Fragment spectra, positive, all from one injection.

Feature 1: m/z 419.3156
strong (>30%): 127.1481 [C9H19+] 149.0231 [C8H5O3+] 217.1587 [C15H21O+]
medium (5-30%): 85.1009 [C6H13+] 98.1074 114.1296 159.1142 167.0374 171.1396 175.1446 187.1504 217.0776 275.1624 [C17H23O3+] 276.1685 293.1746 [C17H25O4+] 311.2327 321.1433 417.2663
Annotation: Ion formula C26H43O4+; adduct and structure open. Confidence 0.97. Eluted at 9.1 min.
Structure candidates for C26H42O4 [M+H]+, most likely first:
  0.09 Diisononyl phthalate, CC(C)CCCCCCOC(=O)c1ccccc1C(=O)OCCCCCCC(C)C
  0.05 Octyl decyl phthalate, CCCCCCCCCCOC(=O)c1ccccc1C(=O)OCCCCCCCC
  0.04 bis(4,5-dimethylheptyl) benzene-1,2-dicarboxylate, CCC(C)C(C)CCCOC(=O)c1ccccc1C(=O)OCCCC(C)C(C)CC
  0.03 Bis(3,5,5-trimethylhexyl) phthalate, CC(CCOC(=O)c1ccccc1C(=O)OCCC(C)CC(C)(C)C)CC(C)(C)C
  0.79 other

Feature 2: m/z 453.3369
strong (>30%): 229.1600 [C16H21O+] 453.3367 [C30H45O3+ precursor]
medium (5-30%): 163.1082 187.1500 189.1644 [C14H21+] 191.1039 201.1298 205.1597 [C14H21O+] 207.1743 [C14H23O+] 215.1425 [C15H19O+] 230.1610 233.1535 [C15H21O2+] 245.2279 [C18H29+] 257.1897 [C18H25O+] 325.2915 433.3207 435.3251 [C30H43O2+ (loss of H2O)] 436.3279
Annotation: Ion formula C30H45O3+; adduct and structure open. Confidence 0.96. Eluted at 7.4 min.

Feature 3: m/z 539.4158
strong (>30%): 89.0603 [C4H9O2+] 133.0854 [C6H13O3+] 177.1123 [C8H17O4+] 539.4154 [C28H59O9+ precursor]
medium (5-30%): 99.1166 [C7H15+] 111.1161 [C8H15+] 113.1305 134.0898 145.1249 213.2224 [C14H29O+] 221.1460 257.2477 [C16H33O2+] 283.1787 301.2732 [C18H37O3+] 371.2277 [C16H35O9+] 495.3830 521.3481 537.3306
Annotation: C28H59O9+; most likely C28H58O9 as [M+H]+. No structure assigned. Confidence 0.92. Eluted at 7.0 min.
Structure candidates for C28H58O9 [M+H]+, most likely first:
  0.50 Octaethylene glycol monododecyl ether, CCCCCCCCCCCCOCCOCCOCCOCCOCCOCCOCCOCCO
  0.50 other

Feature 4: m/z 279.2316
strong (>30%): 93.0702 [C7H9+] 95.0858 [C7H11+] 99.0445 [C5H7O2+] 99.0799 [C6H11O+] 109.1012 [C8H13+] 119.0840 121.1015 [C9H13+] 133.1008 [C10H13+] 135.1186 141.0900 [C8H13O2+] 147.1180 149.0214 151.1099 163.1496 203.1798 [C15H23+ (loss of C3H8O2)] 243.2113 [C18H27+ (loss of 2 H2O)] 261.2193 279.2310 [C18H31O2+ precursor]
Annotation: Ion formula C18H31O2+; adduct and structure open. Confidence 1.00. Eluted at 5.8 min.

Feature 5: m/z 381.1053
strong (>30%): 202.0485 [C9H9NNaO3+] 203.1399
medium (5-30%): 105.0325 [C7H5O+] 106.0398 135.0896 [C6H12N2Na+] 161.1040 174.1541 179.1054 180.0704 181.1225 185.1283 186.1332 203.0497 205.0804 222.0903 223.0988 [C15H13NO+•] 279.1387 361.2517
Annotation: Ion formula C18H18N2NaO6+; adduct and structure open. This ion alone may not settle the call. Confidence 0.92. Eluted at 2.5 min.

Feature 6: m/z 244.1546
strong (>30%): 155.1069 [C9H15O2+ (loss of C3H7NO2)] 244.1537 [C12H22NO4+ precursor]
medium (5-30%): 90.0551 [C3H8NO2+] 95.0866 [C7H11+] 97.0656 [C6H9O+] 119.0854 [C9H11+] 127.1147 133.1013 [C10H13+] 137.0986 156.1087 173.1326 179.1027 183.1508 198.1516 200.1606 209.1544 225.1141 226.1415
Annotation: Ion formula C12H22NO4+; adduct and structure open. Confidence 0.97. Eluted at 3.8 min.

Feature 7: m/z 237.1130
strong (>30%): 189.0914 [C12H13O2+ (loss of CH4O2)] 219.1018 [C13H15O3+ (loss of H2O)] 237.1110 [C13H17O4+ precursor]
medium (5-30%): 120.0917 126.0229 135.1158 143.0863 [C11H11+ (loss of C2H6O4)] 154.0742 169.0426 174.0669 [C11H10O2+•] 176.1084 186.0676 [C12H10O2+•] 193.0836 201.0903 [C13H13O2+ (loss of 2 H2O)] 203.0928 216.1063 219.1351 220.1051
Annotation: Ion formula C13H17O4+; adduct and structure open. Confidence 0.96. Eluted at 3.2 min.

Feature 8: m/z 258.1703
strong (>30%): 86.0610 [C4H8NO+] 104.0709 [C4H10NO2+] 155.1071 [C9H15O2+] 240.1596 [C13H22NO3+ (loss of H2O)] 258.1698 [C13H24NO4+ precursor]
medium (5-30%): 93.0690 [C7H9+] 95.0863 [C7H11+] 109.1018 [C8H13+] 113.0571 117.0537 [C5H9O3+] 121.1017 [C9H13+] 137.0973 154.1215 156.1102 194.1514 203.1075 222.1509 241.1651
Annotation: C13H24NO4+; most likely C13H23NO4 as [M+H]+. No structure assigned. Confidence 0.83. Eluted at 3.8 min.
Structure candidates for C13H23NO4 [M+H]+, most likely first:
  0.12 CC(=O)CCCCCCC(=O)NCCCC(=O)O (in silico)
  0.88 other

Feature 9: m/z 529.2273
strong (>30%): 130.0492 [C5H8NO3+] 265.1190 [C13H17N2O4+]
medium (5-30%): 91.0564 129.0663 [C5H9N2O2+] 136.0740 147.0741 185.0793 219.1097 [C7H15N4O4+] 247.1080 [C13H15N2O3+] 248.0932 [C13H14NO4+] 266.1222 287.1002
weak (<5%): 154.0740 181.0449 267.1319 283.1488 441.2018
Annotation: Ion formula C26H33N4O8+; adduct and structure open. Class: Carboxylic acids and derivatives. Confidence 0.99. Eluted at 2.5 min.

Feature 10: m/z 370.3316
strong (>30%): 106.0858 [C4H12NO2+] 370.3311 [C22H44NO3+ precursor]
medium (5-30%): 88.0763 [C4H10NO+] 107.0906 123.1161 [C9H15+] 309.2805 [C20H37O2+ (loss of C2H7NO)] 351.2904 352.3200 [C22H42NO2+ (loss of H2O)] 353.3181 368.4257
weak (<5%): 97.1005 [C7H13+] 110.0695 182.1192 215.1824 243.1988 255.2180 289.2869 333.2756
Annotation: Ion formula C22H44NO3+; adduct and structure open. Confidence 1.00. Eluted at 7.1 min.

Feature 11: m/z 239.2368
strong (>30%): 81.0696 [C6H9+] 85.1004 [C6H13+] 95.0850 [C7H11+] 109.1008 [C8H13+] 123.1153 221.2256 [C16H29+ (loss of H2O)]
medium (5-30%): 79.0568 86.1053 97.1016 [C7H13+] 99.1156 111.1166 [C8H15+] 113.1302 125.1300 137.1324 [C10H17+] 141.0929 151.1463 205.1444 239.2354 [C16H31O+ precursor]
Annotation: Ion formula C16H31O+; adduct and structure open. Class: Fatty Acyls. Confidence 1.00. Eluted at 7.9 min.

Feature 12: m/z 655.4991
strong (>30%): 133.0859 [C6H13O3+] 655.4977 [C34H71O11+ precursor]
medium (5-30%): 89.0596 [C4H9O2+] 117.0902 [C6H13O2+] 177.1121 [C8H17O4+] 197.2258 [C14H29+] 221.1375 [C10H21O5+] 283.1741 [C12H27O7+] 285.2778 [C18H37O2+] 309.1905 [C14H29O7+] 329.3042 [C20H41O3+] 330.3071 353.2158 [C16H33O8+] 371.2285 [C16H35O9+] 397.2536 459.2829 [C20H43O11+] 460.2798 613.4047
Annotation: C34H71O11+; most likely C34H70O11 as [M+H]+. No structure assigned. Class: Organooxygen compounds. Confidence 0.91. Eluted at 7.6 min.
Structure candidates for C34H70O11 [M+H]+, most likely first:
  0.47 CCCCCCCCCCCCCCOCCOCCOCCOCCOCCOCCOCCOCCOCCOCCO
  0.53 other

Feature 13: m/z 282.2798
strong (>30%): 282.2805 [C18H36NO+ precursor]
medium (5-30%): 95.0851 [C7H11+] 97.1011 [C7H13+] 247.2409 [C18H31+ (loss of H2O + NH3)] 265.2519 [C18H33O+ (loss of NH3)]
weak (<5%): 93.0704 [C7H9+] 97.0651 [C6H9O+] 107.0851 [C8H11+] 109.1007 [C8H13+] 111.1159 [C8H15+] 114.0920 [C6H12NO+] 121.1008 [C9H13+] 125.1327 [C9H17+] 128.1069 [C7H14NO+] 135.1177 [C10H15+] 139.1132 139.1476 [C10H19+] 149.1311
Annotation: C18H36NO+; most likely C18H35NO as [M+H]+. No structure assigned. Confidence 0.84. Eluted at 7.6 min.

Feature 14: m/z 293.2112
strong (>30%): 177.1646 [C13H21+] 275.2016 [C18H27O2+ (loss of H2O)] 293.2132 [C18H29O3+ precursor]
medium (5-30%): 109.0644 [C7H9O+] 119.0881 121.1023 133.1017 [C10H13+] 139.1129 149.0231 149.0964 [C10H13O+] 149.1289 163.1131 177.1242 191.1425 [C13H19O+] 195.1752 [C13H23O+ (loss of C5H6O2)] 201.1622 276.2090 [C18H28O2+•] 277.2164
Annotation: Ion formula C18H29O3+; adduct and structure open. Confidence 0.98. Eluted at 5.2 min.

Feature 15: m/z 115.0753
strong (>30%): 115.0750 [C6H11O2+ precursor]
medium (5-30%): 87.0446 [C4H7O2+ (loss of C2H4)] 97.0649 [C6H9O+ (loss of H2O)] 98.0562
Annotation: C6H11O2+; most likely C6H10O2 as [M+H]+. No structure assigned. Confidence 0.96. Eluted at 2.5 min.
Structure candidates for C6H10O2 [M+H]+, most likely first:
  0.08 Ethyl crotonate, CC=CC(=O)OCC
  0.04 3-hexenoic acid, CCC=CCC(=O)O
  0.03 Ethyl methacrylate, C=C(C)C(=O)OCC
  0.03 Cyclopentanecarboxylic acid, O=C(O)C1CCCC1
  0.82 other

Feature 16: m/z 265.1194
strong (>30%): 130.0503 [C5H8NO3+ from *C(CCC(N)=O)C(=O)O] 265.1191 [C13H17N2O4+ precursor]
medium (5-30%): 129.0660 [C5H9N2O2+] 131.0535 136.0756 [C8H10NO+ from *NC(=O)Cc1ccccc1] 147.0765 [C5H11N2O3+ from *NC(CCC(N)=O)C(=O)O] 247.1093 [C13H15N2O3+ (loss of H2O)] 248.0921 [C13H14NO4+ (loss of NH3)]
weak (<5%): 84.0441 [C4H6NO+] 91.0532 101.0708 [C4H9N2O+] 219.1132
Annotation: Neutral formula C13H16N2O4 ([M+H]+); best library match Phenylacetylglutamine, SMILES NC(=O)CCC(NC(=O)Cc1ccccc1)C(=O)O. Eluted at 2.4 min.

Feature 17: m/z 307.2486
strong (>30%): 89.0598 [C4H9O2+] 133.0863 [C6H13O3+] 195.1234 [C8H19O5+] 307.2496 [C16H35O5+ precursor]
medium (5-30%): 107.0708 [C4H11O3+] 113.1325 [C8H17+] 134.0892 151.0967 [C6H15O4+] 157.1587 [C10H21O+] 177.1125 [C8H17O4+] 196.1268 201.1851 [C12H25O2+] 263.2232 [C14H31O4+ (loss of C2H4O)] 291.1997
weak (<5%): 114.1361 159.1193 161.0991 202.1861
Annotation: Ion formula C16H35O5+; adduct and structure open. Confidence 1.00. Eluted at 5.4 min.

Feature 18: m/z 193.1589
strong (>30%): 119.0850 [C9H11+ (loss of C4H10O)] 135.1161 [C10H15+ (loss of C3H6O)] 175.1482 [C13H19+ (loss of H2O)] 193.1587 [C13H21O+ precursor]
medium (5-30%): 91.0553 [C7H7+] 93.0738 95.0837 96.0915 107.0836 133.1006 [C10H13+ (loss of C3H8O)] 134.1061 136.0685 141.0671 147.1170 [C11H15+ (loss of C2H6O)] 149.0566 149.0963 [C10H13O+ (loss of C3H8)] 174.1329 176.1511
Annotation: Ion formula C13H21O+; adduct and structure open. Confidence 1.00. Eluted at 4.2 min.
Structure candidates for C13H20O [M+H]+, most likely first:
  0.12 Ionone, CC(=O)C=CC1C(C)=CCCC1(C)C
  0.12 beta-ionone, CC(=O)C=CC1=C(C)CCCC1(C)C
  0.07 pseudoionone, CC(=O)C=CC=C(C)CCC=C(C)C
  0.06 Cycloionone, CC1=CC=C2C(C)(C)CCCC2(C)O1
  0.04 CC(=O)CCC1=C(C)C=CCC1(C)C
  0.59 other

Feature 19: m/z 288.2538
strong (>30%): 106.0860 [C4H12NO2+] 288.2532 [C16H34NO3+ precursor]
medium (5-30%): 88.0749 [C4H10NO+] 227.2004 [C14H27O2+ (loss of C2H7NO)] 270.2433 [C16H32NO2+ (loss of H2O)]
weak (<5%): 107.0882 121.1015 131.0851 133.1027 226.2124 228.2036 229.2093
Annotation: [M+H]+ of C16H33NO3: Lauryl diethanolamide, CCCCCCCCCCCC(=O)N(CCO)CCO, or an isomer much like it. Confidence 0.94. Eluted at 5.6 min.
Structure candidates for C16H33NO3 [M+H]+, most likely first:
  0.15 Lauryl diethanolamide, CCCCCCCCCCCC(=O)N(CCO)CCO
  0.85 other

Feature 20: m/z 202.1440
strong (>30%): 114.1275 [C7H16N+ (loss of C3H4O3)] 156.1381 [C9H18NO+ (loss of CH2O2)] 160.1329 [C8H18NO2+ (loss of C2H2O)]
medium (5-30%): 79.0518 109.0976 115.1301 127.0650 128.0507 143.0459 156.1714 157.1400 158.0603 161.1344 176.1433 183.1005 184.1330 [C10H18NO2+ (loss of H2O)] 185.1160 202.1458 [C10H20NO3+ precursor]
Annotation: C10H20NO3+; most likely C10H19NO3 as [M+H]+. No structure assigned. Confidence 0.95. Eluted at 4.0 min.
Structure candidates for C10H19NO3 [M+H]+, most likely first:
  0.38 N-Acetylaminooctanoic acid, CCCCCCC(NC(C)=O)C(=O)O
  0.62 other

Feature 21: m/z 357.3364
strong (>30%): 111.0810 [C7H11O+] 143.1078 153.1273 [C10H17O+] 167.1442 303.3025 321.3145 [C22H41O+ (loss of 2 H2O)] 339.3227
medium (5-30%): 83.0856 [C6H11+] 85.1013 [C6H13+] 97.0640 [C6H9O+] 99.1181 111.1158 [C8H15+] 121.1010 [C9H13+] 213.1854 [C13H25O2+] 219.2088 255.2294 322.3196 355.2838
Annotation: Ion formula C22H45O3+; adduct and structure open. This ion alone may not settle the call. Confidence 0.97. Eluted at 8.0 min.

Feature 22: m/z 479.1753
strong (>30%): 167.0710 [C9H11O3+] 185.0806 [C9H13O4+] 197.0810 [C10H13O4+] 209.0815 [C11H13O4+] 227.0923 [C11H15O5+] 281.1032 [C14H17O6+]
medium (5-30%): 115.0392 [C5H7O3+] 133.0489 [C5H9O4+] 194.0574 [C10H10O4+•] 195.0639 [C10H11O4+] 215.1411 228.0941 251.1254 263.0930 [C14H15O5+] 265.1248 266.1111 311.1113 [C15H19O7+] 317.1224
Annotation: C20H30O13, [M+H]+: Kelampayoside A or an isomer (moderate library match). COc1cc(OC2OC(COC3OCC(O)(CO)C3O)C(O)C(O)C2O)cc(OC)c1OC The isomer 2-[(3,4,5-trihydroxyoxan-2-yl)oxymethyl]-6-(3,4,5-trimethoxyphenoxy)oxane-3,4,5-triol (COc1cc(OC2OC(COC3OCC(O)C(O)C3O)C(O)C(O)C2O)cc(OC)c1OC) fits about as well. Eluted at 2.7 min.

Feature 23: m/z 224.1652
strong (>30%): 125.0946 134.0960 [C9H12N+ (loss of C4H10O2)] 143.1063 [C8H15O2+ (loss of C5H7N)] 206.1543 [C13H20NO+ (loss of H2O)] 224.1644 [C13H22NO2+ precursor]
medium (5-30%): 91.0536 [C7H7+] 107.0880 123.0802 [C8H11O+] 130.0767 [C10H10+•] 135.0980 137.0609 165.1285 166.1187 179.1450 189.1303 205.1239 207.1382 [C13H19O2+ (loss of NH3)] 207.1746
Annotation: Ion formula C13H22NO2+; adduct and structure open. Confidence 0.94. Eluted at 4.4 min.

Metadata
Listed for the study as a whole: Homo sapiens, environmental samples
MS platform: maXis
Preparation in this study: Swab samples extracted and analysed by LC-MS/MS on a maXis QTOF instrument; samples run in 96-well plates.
Material: house floor surface
Data set: Amazon skin and environmental samples
Tags: Amazon, skin, environment
